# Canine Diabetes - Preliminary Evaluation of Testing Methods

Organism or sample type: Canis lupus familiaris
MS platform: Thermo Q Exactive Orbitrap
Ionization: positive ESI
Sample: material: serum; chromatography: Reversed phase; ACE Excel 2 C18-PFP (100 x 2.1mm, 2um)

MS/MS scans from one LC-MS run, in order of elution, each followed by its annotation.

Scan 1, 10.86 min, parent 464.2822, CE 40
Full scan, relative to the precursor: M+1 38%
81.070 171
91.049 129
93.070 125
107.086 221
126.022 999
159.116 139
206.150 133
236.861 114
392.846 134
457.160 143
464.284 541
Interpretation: The ion is C26H42NO4S+.

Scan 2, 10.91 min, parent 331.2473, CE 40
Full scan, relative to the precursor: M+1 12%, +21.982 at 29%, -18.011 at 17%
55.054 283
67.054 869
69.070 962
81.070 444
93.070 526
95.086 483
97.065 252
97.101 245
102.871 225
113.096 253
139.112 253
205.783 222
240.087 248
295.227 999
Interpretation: The ion is C18H35O5+.
Structure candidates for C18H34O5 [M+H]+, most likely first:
  7% 9-hydroxy-9-(4-hydroxy-5-pentyloxolan-2-yl)nonanoic acid, CCCCCC1OC(C(O)CCCCCCCC(=O)O)CC1O
  93% other

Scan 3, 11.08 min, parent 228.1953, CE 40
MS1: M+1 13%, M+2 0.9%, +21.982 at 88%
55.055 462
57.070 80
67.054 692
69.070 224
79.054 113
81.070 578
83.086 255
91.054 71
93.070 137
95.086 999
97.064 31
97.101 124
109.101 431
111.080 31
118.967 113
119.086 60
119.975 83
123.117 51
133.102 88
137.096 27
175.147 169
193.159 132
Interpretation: The ion is C13H26NO2+.

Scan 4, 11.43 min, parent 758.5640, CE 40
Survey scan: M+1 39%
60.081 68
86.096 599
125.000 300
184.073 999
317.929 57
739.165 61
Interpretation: Peaks explained: 184.073 C5H15NO4P+, 125.000 C2H6O4P+, 86.096 C5H12N+. [M+H]+ of PC 34:2, C42H80NO8P.

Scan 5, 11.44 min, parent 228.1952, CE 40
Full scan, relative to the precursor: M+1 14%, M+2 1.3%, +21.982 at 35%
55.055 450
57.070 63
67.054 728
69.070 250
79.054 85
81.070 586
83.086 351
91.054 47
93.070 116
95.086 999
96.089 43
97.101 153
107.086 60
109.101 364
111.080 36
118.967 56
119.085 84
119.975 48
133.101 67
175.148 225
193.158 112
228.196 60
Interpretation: The ion is C13H26NO2+.

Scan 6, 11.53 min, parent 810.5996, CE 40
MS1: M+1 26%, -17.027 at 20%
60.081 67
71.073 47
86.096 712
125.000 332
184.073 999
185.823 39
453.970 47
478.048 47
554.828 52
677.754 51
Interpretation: Peaks explained: 184.073 C5H15NO4P+, 125.000 C2H6O4P+, 86.096 C5H12N+, 60.081 C3H10N+. [M+H]+ of PC 38:4, C46H84NO8P (rule-based lipid annotation). Only the total of carbons and double bonds is known.

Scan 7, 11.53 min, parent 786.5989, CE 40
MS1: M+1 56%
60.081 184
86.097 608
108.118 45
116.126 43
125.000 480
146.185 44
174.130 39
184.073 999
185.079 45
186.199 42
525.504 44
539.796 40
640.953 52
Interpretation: Lipid: PC 36:2 (C44H84NO8P, [M+H]+).

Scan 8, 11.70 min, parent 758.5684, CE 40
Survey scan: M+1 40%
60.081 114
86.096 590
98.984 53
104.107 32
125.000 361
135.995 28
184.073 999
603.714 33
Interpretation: PC 34:2, C42H80NO8P, [M+H]+; phosphatidylcholine by its class-specific fragments.
